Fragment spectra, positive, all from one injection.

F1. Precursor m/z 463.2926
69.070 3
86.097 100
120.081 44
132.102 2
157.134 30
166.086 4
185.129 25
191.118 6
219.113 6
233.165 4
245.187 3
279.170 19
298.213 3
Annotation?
Likely formula C24H38N4O5 ([M+H]+, ion C24H39N4O5+). Observed at 3.5 min.
Fragment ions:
- 279.170 C15H23N2O3+
- 219.113 C12H15N2O2+
- 191.118 C11H15N2O+
- 185.129 C9H17N2O2+
- 157.134 C8H17N2O+
- 120.081 C8H10N+
- 86.097 C5H12N+

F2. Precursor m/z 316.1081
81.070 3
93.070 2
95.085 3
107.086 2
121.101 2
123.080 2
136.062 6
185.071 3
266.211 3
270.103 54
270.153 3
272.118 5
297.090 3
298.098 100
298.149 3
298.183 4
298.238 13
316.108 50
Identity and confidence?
Likely formula C19H13N3O2 ([M+H]+, ion C19H14N3O2+). Observed at 3.5 min.
Fragment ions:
- 316.108 C19H14N3O2+ precursor
- 298.098 C19H12N3O+ loss of H2O
- 272.118 C18H14N3+ loss of CO2
- 270.103 C18H12N3+ loss of CH2O2
Structure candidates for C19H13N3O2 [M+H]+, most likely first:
- O=C1Nc2ccccc2C1(O)c1nccc2c1[nH]c1ccccc12 (in silico) 14%
- something else 86%

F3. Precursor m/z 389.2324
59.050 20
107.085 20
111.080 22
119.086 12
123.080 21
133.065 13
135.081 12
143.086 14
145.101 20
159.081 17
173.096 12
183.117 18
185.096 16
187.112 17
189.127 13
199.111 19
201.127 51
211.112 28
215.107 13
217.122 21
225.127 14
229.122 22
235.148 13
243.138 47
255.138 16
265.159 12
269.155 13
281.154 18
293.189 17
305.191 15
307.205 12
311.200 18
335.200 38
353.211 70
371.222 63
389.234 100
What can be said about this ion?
Composition C23H33O5+; not identified further. Observed at 3.6 min.
Fragment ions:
- 389.234 C23H33O5+ precursor
- 371.222 C23H31O4+ loss of H2O
- 353.211 C23H29O3+ loss of 2 H2O
- 335.200 C23H27O2+ loss of 3 H2O
- 311.200 C21H27O2+ loss of C2H6O3
- 307.205 C22H27O+ loss of CH6O4
- 305.191 C22H25O+ loss of CH8O4
- 255.138 C17H19O2+
- 243.138 C16H19O2+
- 229.122 C15H17O2+
- 225.127 C16H17O+
- 217.122 C14H17O2+
- 215.107 C14H15O2+
- 211.112 C15H15O+
- 201.127 C14H17O+
- 199.111 C14H15O+
- 189.127 C13H17O+
- 187.112 C13H15O+
- 185.096 C13H13O+
- 183.117 C14H15+
- 173.096 C12H13O+
- 159.081 C11H11O+
- 143.086 C11H11+
- 135.081 C9H11O+
- 133.065 C9H9O+
- 123.080 C8H11O+
- 119.086 C9H11+
- 111.080 C7H11O+
- 107.085 C8H11+
- 59.050 C3H7O+

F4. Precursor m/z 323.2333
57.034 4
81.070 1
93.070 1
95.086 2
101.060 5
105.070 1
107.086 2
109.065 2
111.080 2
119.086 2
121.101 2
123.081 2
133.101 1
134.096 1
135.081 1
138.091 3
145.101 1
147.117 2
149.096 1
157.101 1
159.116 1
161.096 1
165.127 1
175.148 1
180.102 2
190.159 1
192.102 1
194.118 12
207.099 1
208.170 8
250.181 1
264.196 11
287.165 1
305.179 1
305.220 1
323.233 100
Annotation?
Tentative composition C18H31N2O3+. Another ion of the same compound would help confirm this. Observed at 3.6 min.
Fragment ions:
- 323.233 C18H31N2O3+ precursor
- 264.196 C16H26NO2+ loss of C2H5NO
- 250.181 C15H24NO2+ loss of C3H7NO
- 208.170 C13H22NO+
- 194.118 C11H16NO2+
- 192.102 C11H14NO2+
- 190.159 C13H20N+
- 180.102 C10H14NO2+
- 175.148 C13H19+
- 165.127 C11H17O+
- 161.096 C11H13O+
- 157.101 C12H13+
- 149.096 C10H13O+
- 138.091 C8H12NO+
- 135.081 C9H11O+
- 134.096 C9H12N+
- 123.081 C8H11O+
- 119.086 C9H11+
- 111.080 C7H11O+
- 109.065 C7H9O+
- 107.086 C8H11+
- 105.070 C8H9+
- 101.060 C5H9O2+
- 95.086 C7H11+
- 93.070 C7H9+
- 81.070 C6H9+
- 57.034 C3H5O+

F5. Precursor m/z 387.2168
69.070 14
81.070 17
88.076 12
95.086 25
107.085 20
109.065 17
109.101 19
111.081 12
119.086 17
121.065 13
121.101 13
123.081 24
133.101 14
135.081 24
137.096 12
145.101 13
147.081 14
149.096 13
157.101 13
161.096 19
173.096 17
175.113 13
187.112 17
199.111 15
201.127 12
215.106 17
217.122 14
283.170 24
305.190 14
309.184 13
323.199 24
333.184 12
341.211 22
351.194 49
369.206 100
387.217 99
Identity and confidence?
Level 4: C23H31O5+. Observed at 3.6 min.
Fragment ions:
- 387.217 C23H31O5+ precursor
- 369.206 C23H29O4+ loss of H2O
- 351.194 C23H27O3+ loss of 2 H2O
- 341.211 C22H29O3+ loss of CH2O2
- 333.184 C23H25O2+ loss of 3 H2O
- 305.190 C22H25O+ loss of CH6O4
- 283.170 C19H23O2+
- 217.122 C14H17O2+
- 215.106 C14H15O2+
- 201.127 C14H17O+
- 199.111 C14H15O+
- 187.112 C13H15O+
- 175.113 C12H15O+
- 173.096 C12H13O+
- 161.096 C11H13O+
- 157.101 C12H13+
- 149.096 C10H13O+
- 147.081 C10H11O+
- 137.096 C9H13O+
- 135.081 C9H11O+
- 123.081 C8H11O+
- 121.065 C8H9O+
- 119.086 C9H11+
- 111.081 C7H11O+
- 109.101 C8H13+
- 109.065 C7H9O+
- 107.085 C8H11+
- 95.086 C7H11+
- 81.070 C6H9+
- 69.070 C5H9+

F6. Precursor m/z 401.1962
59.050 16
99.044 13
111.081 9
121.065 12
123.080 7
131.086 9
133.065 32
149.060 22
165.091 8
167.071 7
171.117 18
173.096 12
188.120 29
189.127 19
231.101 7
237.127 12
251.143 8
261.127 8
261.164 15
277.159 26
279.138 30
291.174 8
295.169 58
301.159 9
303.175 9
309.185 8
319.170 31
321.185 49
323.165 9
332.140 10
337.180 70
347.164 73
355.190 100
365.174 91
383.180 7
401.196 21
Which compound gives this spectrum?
Composition C23H29O6+; not identified further. Observed at 3.6 min.
Fragment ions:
- 401.196 C23H29O6+ precursor
- 365.174 C23H25O4+ loss of 2 H2O
- 355.190 C22H27O4+ loss of CH2O2
- 347.164 C23H23O3+ loss of 3 H2O
- 337.180 C22H25O3+ loss of CH2O2 + H2O
- 332.140 C22H20O3+•
- 323.165 C21H23O3+ loss of C2H6O3
- 321.185 C22H25O2+ loss of CH4O4
- 319.170 C22H23O2+ loss of CH6O4
- 309.185 C21H25O2+ loss of C2H4O4
- 303.175 C22H23O+ loss of CH6O5
- 301.159 C22H21O+
- 295.169 C20H23O2+
- 291.174 C21H23O+
- 279.138 C19H19O2+
- 277.159 C20H21O+
- 261.164 C20H21+
- 251.143 C18H19O+
- 237.127 C17H17O+
- 231.101 C14H15O3+
- 189.127 C13H17O+
- 188.120 C13H16O+•
- 173.096 C12H13O+
- 171.117 C13H15+
- 167.071 C9H11O3+
- 165.091 C10H13O2+
- 149.060 C9H9O2+
- 133.065 C9H9O+
- 131.086 C10H11+
- 123.080 C8H11O+
- 121.065 C8H9O+
- 111.081 C7H11O+
- 99.044 C5H7O2+
- 59.050 C3H7O+

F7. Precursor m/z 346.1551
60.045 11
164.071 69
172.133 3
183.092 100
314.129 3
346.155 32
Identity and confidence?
Likely formula C21H19N3O2 ([M+H]+, ion C21H20N3O2+). Observed at 3.6 min.
Fragment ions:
- 346.155 C21H20N3O2+ precursor
- 183.092 C12H11N2+
- 164.071 C9H10NO2+
- 60.045 C2H6NO+
Structure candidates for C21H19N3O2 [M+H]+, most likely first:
- Lyaline, C=CC1=CNC=C(C(=O)OC)C1Cc1nccc2c1[nH]c1ccccc12 29%
- C=CC1C2Cc3nccc4c5ccccc5n(c34)C1NC=C2C(=O)OC 8%
- something else 63%

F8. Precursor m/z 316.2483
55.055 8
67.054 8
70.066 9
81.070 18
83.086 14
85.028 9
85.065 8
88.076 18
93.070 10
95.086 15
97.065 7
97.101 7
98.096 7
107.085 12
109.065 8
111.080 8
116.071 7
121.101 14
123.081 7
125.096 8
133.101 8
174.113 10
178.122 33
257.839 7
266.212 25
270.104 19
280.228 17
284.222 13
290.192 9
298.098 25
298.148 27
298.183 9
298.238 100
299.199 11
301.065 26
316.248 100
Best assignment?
Composition C17H34NO4+; not identified further. Observed at 3.6 min.
Fragment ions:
- 316.248 C17H34NO4+ precursor
- 298.238 C17H32NO3+ loss of H2O
- 284.222 C16H30NO3+ loss of CH4O
- 280.228 C17H30NO2+ loss of 2 H2O
- 266.212 C16H28NO2+ loss of CH6O2
- 174.113 C8H16NO3+
- 125.096 C8H13O+
- 123.081 C8H11O+
- 116.071 C5H10NO2+
- 111.080 C7H11O+
- 109.065 C7H9O+
- 107.085 C8H11+
- 98.096 C6H12N+
- 97.101 C7H13+
- 97.065 C6H9O+
- 95.086 C7H11+
- 93.070 C7H9+
- 88.076 C4H10NO+
- 85.065 C5H9O+
- 85.028 C4H5O2+
- 83.086 C6H11+
- 81.070 C6H9+
- 70.066 C4H8N+
- 67.054 C5H7+
- 55.055 C4H7+

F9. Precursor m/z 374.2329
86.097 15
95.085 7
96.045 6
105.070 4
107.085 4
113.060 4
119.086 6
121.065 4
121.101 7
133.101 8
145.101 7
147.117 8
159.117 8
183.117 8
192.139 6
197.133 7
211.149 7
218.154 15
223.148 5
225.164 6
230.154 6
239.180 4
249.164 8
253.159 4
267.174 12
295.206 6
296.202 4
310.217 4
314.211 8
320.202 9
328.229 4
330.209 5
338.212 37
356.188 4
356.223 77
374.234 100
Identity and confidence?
Composition C22H32NO4+; not identified further. Observed at 3.7 min.
Fragment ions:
- 374.234 C22H32NO4+ precursor
- 356.223 C22H30NO3+ loss of H2O
- 338.212 C22H28NO2+ loss of 2 H2O
- 320.202 C22H26NO+ loss of 3 H2O
- 314.211 C20H28NO2+ loss of C2H4O2
- 310.217 C21H28NO+ loss of CH2O2 + H2O
- 296.202 C20H26NO+ loss of C2H6O3
- 295.206 C21H27O+ loss of CH5NO3
- 267.174 C19H23O+
- 253.159 C18H21O+
- 249.164 C19H21+
- 239.180 C18H23+
- 230.154 C15H20NO+
- 225.164 C17H21+
- 223.148 C17H19+
- 218.154 C14H20NO+
- 211.149 C16H19+
- 197.133 C15H17+
- 192.139 C12H18NO+
- 183.117 C14H15+
- 121.065 C8H9O+
- 119.086 C9H11+
- 113.060 C6H9O2+
- 107.085 C8H11+
- 105.070 C8H9+
- 96.045 C5H6NO+
- 95.085 C7H11+
- 86.097 C5H12N+

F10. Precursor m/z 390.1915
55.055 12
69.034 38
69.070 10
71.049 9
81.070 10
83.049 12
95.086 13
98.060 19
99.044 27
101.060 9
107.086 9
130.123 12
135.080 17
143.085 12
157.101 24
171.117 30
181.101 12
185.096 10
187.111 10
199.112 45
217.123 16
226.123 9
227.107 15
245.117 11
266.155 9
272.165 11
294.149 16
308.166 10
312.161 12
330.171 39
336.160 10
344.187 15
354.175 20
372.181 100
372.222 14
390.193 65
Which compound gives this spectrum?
Composition C21H28NO6+; not identified further. Observed at 3.7 min.
Fragment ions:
- 390.193 C21H28NO6+ precursor
- 372.181 C21H26NO5+ loss of H2O
- 344.187 C20H26NO4+ loss of CH2O2
- 336.160 C21H22NO3+ loss of 3 H2O
- 330.171 C19H24NO4+ loss of C2H4O2
- 294.149 C19H20NO2+ loss of C2H8O4
- 272.165 C17H22NO2+
- 266.155 C18H20NO+
- 245.117 C15H17O3+
- 227.107 C15H15O2+
- 226.123 C15H16NO+
- 217.123 C14H17O2+
- 199.112 C14H15O+
- 187.111 C13H15O+
- 185.096 C13H13O+
- 181.101 C14H13+
- 171.117 C13H15+
- 157.101 C12H13+
- 143.085 C11H11+
- 135.080 C9H11O+
- 130.123 C7H16NO+
- 107.086 C8H11+
- 101.060 C5H9O2+
- 99.044 C5H7O2+
- 98.060 C5H8NO+
- 95.086 C7H11+
- 83.049 C5H7O+
- 81.070 C6H9+
- 71.049 C4H7O+
- 69.070 C5H9+
- 69.034 C4H5O+
- 55.055 C4H7+
Structure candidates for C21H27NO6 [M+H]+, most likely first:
- Epolactaene, CC=C(C=C(C)C=CCCC=C(C)C(=O)C12OC1C(C)(O)N=C2O)C(=O)OC 36%
- CC=C(C=C(C)C=CC=CC=C(C)C(=O)C12OC1C(O)(CCO)NC2=O)CO 11%
- CC=C(C=C(C)C=CC=CC=C(C)C(=O)C1(O)CC(CO)NC1=O)C(=O)OC (in silico) 3%
- something else 50%

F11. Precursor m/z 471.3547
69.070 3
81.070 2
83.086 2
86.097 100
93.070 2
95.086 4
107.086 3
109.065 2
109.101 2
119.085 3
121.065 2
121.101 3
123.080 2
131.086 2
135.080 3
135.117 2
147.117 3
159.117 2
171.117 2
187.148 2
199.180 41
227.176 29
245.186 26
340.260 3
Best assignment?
Likely formula C24H46N4O5 ([M+H]+, ion C24H47N4O5+). Observed at 3.7 min.
Fragment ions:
- 245.186 C12H25N2O3+
- 227.176 C12H23N2O2+
- 199.180 C11H23N2O+
- 95.086 C7H11+
- 86.097 C5H12N+

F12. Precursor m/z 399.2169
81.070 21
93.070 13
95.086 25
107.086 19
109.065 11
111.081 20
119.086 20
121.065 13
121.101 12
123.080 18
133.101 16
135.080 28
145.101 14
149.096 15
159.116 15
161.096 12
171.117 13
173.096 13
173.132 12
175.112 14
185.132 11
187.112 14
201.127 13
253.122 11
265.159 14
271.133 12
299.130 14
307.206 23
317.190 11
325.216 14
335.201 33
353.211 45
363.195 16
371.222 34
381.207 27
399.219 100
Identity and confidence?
Composition C24H31O5+; not identified further. Observed at 3.7 min.
Fragment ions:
- 399.219 C24H31O5+ precursor
- 381.207 C24H29O4+ loss of H2O
- 371.222 C23H31O4+ loss of CO
- 363.195 C24H27O3+ loss of 2 H2O
- 353.211 C23H29O3+ loss of CH2O2
- 335.201 C23H27O2+ loss of CH2O2 + H2O
- 325.216 C22H29O2+ loss of C2H2O3
- 317.190 C23H25O+ loss of CH6O4
- 307.206 C22H27O+ loss of C2H4O4
- 271.133 C17H19O3+
- 265.159 C19H21O+
- 253.122 C17H17O2+
- 201.127 C14H17O+
- 187.112 C13H15O+
- 185.132 C14H17+
- 175.112 C12H15O+
- 173.096 C12H13O+
- 171.117 C13H15+
- 161.096 C11H13O+
- 149.096 C10H13O+
- 135.080 C9H11O+
- 123.080 C8H11O+
- 121.065 C8H9O+
- 119.086 C9H11+
- 111.081 C7H11O+
- 109.065 C7H9O+
- 107.086 C8H11+
- 95.086 C7H11+
- 93.070 C7H9+
- 81.070 C6H9+

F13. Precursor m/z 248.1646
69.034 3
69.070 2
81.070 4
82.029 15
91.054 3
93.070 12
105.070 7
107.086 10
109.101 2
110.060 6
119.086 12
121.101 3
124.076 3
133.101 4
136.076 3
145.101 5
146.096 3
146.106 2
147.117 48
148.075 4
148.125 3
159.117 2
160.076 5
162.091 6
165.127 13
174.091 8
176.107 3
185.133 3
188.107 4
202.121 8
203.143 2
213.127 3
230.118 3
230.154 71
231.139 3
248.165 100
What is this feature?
Likely formula C15H21NO2 ([M+H]+, ion C15H22NO2+). Observed at 3.7 min.
Fragment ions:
- 248.165 C15H22NO2+ precursor
- 231.139 C15H19O2+ loss of NH3
- 230.154 C15H20NO+ loss of H2O
- 213.127 C15H17O+ loss of H2O + NH3
- 188.107 C12H14NO+ loss of C3H8O
- 176.107 C11H14NO+ loss of C4H8O
- 174.091 C11H12NO+ loss of C4H10O
- 165.127 C11H17O+ loss of C4H5NO
- 162.091 C10H12NO+ loss of C5H10O
- 160.076 C10H10NO+ loss of C5H12O
- 148.075 C9H10NO+
- 136.076 C8H10NO+
- 119.086 C9H11+
- 110.060 C6H8NO+
- 107.086 C8H11+
- 105.070 C8H9+
- 93.070 C7H9+
- 91.054 C7H7+
- 82.029 C4H4NO+
- 81.070 C6H9+
- 69.034 C4H5O+

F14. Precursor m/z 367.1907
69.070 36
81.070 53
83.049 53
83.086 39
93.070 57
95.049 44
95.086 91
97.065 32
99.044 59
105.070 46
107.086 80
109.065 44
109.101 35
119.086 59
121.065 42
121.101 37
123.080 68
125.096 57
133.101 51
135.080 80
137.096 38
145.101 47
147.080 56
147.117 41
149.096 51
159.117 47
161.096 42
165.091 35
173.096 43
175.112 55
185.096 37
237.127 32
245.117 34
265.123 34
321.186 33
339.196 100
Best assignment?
Tentative composition C23H27O4+. Observed at 3.8 min.
Fragment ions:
- 339.196 C22H27O3+ loss of CO
- 321.186 C22H25O2+ loss of CH2O2
- 265.123 C18H17O2+
- 245.117 C15H17O3+
- 237.127 C17H17O+
- 185.096 C13H13O+
- 175.112 C12H15O+
- 173.096 C12H13O+
- 165.091 C10H13O2+
- 161.096 C11H13O+
- 149.096 C10H13O+
- 147.080 C10H11O+
- 137.096 C9H13O+
- 135.080 C9H11O+
- 125.096 C8H13O+
- 123.080 C8H11O+
- 121.065 C8H9O+
- 119.086 C9H11+
- 109.101 C8H13+
- 109.065 C7H9O+
- 107.086 C8H11+
- 105.070 C8H9+
- 99.044 C5H7O2+
- 97.065 C6H9O+
- 95.086 C7H11+
- 95.049 C6H7O+
- 93.070 C7H9+
- 83.086 C6H11+
- 83.049 C5H7O+
- 81.070 C6H9+
- 69.070 C5H9+

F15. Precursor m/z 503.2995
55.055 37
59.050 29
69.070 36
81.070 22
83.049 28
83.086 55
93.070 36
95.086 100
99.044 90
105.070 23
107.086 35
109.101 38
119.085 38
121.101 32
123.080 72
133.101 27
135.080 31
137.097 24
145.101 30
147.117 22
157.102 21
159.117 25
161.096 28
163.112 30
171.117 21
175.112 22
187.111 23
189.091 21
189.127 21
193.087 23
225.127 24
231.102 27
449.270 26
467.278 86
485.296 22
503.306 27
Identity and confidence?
Composition C29H43O7+; not identified further. Observed at 3.8 min.
Fragment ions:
- 503.306 C29H43O7+ precursor
- 467.278 C29H39O5+ loss of 2 H2O
- 231.102 C14H15O3+
- 225.127 C16H17O+
- 189.127 C13H17O+
- 189.091 C12H13O2+
- 187.111 C13H15O+
- 175.112 C12H15O+
- 171.117 C13H15+
- 163.112 C11H15O+
- 161.096 C11H13O+
- 157.102 C12H13+
- 137.097 C9H13O+
- 135.080 C9H11O+
- 123.080 C8H11O+
- 119.085 C9H11+
- 109.101 C8H13+
- 107.086 C8H11+
- 105.070 C8H9+
- 99.044 C5H7O2+
- 95.086 C7H11+
- 93.070 C7H9+
- 83.086 C6H11+
- 83.049 C5H7O+
- 81.070 C6H9+
- 69.070 C5H9+
- 59.050 C3H7O+
- 55.055 C4H7+

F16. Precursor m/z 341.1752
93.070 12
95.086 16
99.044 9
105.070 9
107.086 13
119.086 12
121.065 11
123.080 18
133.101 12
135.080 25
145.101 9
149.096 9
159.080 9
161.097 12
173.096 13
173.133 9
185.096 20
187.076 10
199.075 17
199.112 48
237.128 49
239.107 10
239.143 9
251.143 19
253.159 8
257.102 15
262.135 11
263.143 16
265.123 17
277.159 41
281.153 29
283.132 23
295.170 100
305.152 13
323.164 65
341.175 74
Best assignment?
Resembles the [M+H-H2O]+ spectrum of artemisinin (CC1CCC2C(C)C(=O)OC3OC4(C)CCC1C32OO4, m/z 265.1434); the precursor differs by +C6H4. That gives C21H25O4+. The formula is firmer than the structure. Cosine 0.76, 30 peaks. Observed at 3.9 min.
Fragment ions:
- 341.175 C21H25O4+ precursor
- 323.164 C21H23O3+ loss of H2O
- 295.170 C20H23O2+ loss of CH2O2
- 283.132 C18H19O3+ loss of C3H6O
- 281.153 C19H21O2+ loss of C2H4O2
- 277.159 C20H21O+ loss of CH2O2 + H2O
- 265.123 C18H17O2+ loss of C3H8O2
- 263.143 C19H19O+ loss of C2H6O3
- 253.159 C18H21O+ loss of C3H4O3
- 239.143 C17H19O+
- 237.128 C17H17O+
- 199.112 C14H15O+
- 185.096 C13H13O+
- 173.096 C12H13O+
- 161.097 C11H13O+
- 159.080 C11H11O+
- 149.096 C10H13O+
- 135.080 C9H11O+
- 123.080 C8H11O+
- 121.065 C8H9O+
- 119.086 C9H11+
- 107.086 C8H11+
- 105.070 C8H9+
- 99.044 C5H7O2+
- 95.086 C7H11+
- 93.070 C7H9+

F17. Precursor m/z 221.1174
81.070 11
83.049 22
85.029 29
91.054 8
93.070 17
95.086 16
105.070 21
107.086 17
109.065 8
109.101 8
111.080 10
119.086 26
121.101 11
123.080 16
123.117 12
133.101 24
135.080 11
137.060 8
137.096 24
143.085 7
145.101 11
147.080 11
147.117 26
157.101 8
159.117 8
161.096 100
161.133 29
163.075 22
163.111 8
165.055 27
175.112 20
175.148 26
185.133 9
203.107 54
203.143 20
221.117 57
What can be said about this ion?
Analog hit: Eremofortin B | CC(C)=C1CC2(C)C(=CC1=O)C1OC1C(O)C2C | [M+H]+ | delta -28.0313 | -C2H4. Formula C13H16O3, [M+H]+. The scaffold is a hypothesis. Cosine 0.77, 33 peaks. Observed at 3.9 min.
Fragment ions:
- 221.117 C13H17O3+ precursor
- 203.107 C13H15O2+ loss of H2O
- 175.112 C12H15O+ loss of CH2O2
- 165.055 C9H9O3+ loss of C4H8
- 163.111 C11H15O+ loss of C2H2O2
- 163.075 C10H11O2+ loss of C3H6O
- 161.096 C11H13O+ loss of C2H4O2
- 157.101 C12H13+ loss of CH2O2 + H2O
- 147.080 C10H11O+ loss of C3H6O2
- 143.085 C11H11+ loss of C2H6O3
- 137.096 C9H13O+ loss of C4H4O2
- 137.060 C8H9O2+ loss of C5H8O
- 135.080 C9H11O+ loss of C4H6O2
- 123.080 C8H11O+ loss of C5H6O2
- 119.086 C9H11+
- 109.065 C7H9O+
- 107.086 C8H11+
- 105.070 C8H9+
- 95.086 C7H11+
- 93.070 C7H9+
- 91.054 C7H7+

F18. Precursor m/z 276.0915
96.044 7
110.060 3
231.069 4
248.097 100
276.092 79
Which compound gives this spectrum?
Composition C12H14N5OS+; not identified further. Observed at 3.9 min.
Fragment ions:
- 276.092 C12H14N5OS+ precursor
- 248.097 C11H14N5S+ loss of CO
- 96.044 C5H6NO+

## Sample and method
Source given for the study: environmental samples
Acquired on: Q Exactive
Preparation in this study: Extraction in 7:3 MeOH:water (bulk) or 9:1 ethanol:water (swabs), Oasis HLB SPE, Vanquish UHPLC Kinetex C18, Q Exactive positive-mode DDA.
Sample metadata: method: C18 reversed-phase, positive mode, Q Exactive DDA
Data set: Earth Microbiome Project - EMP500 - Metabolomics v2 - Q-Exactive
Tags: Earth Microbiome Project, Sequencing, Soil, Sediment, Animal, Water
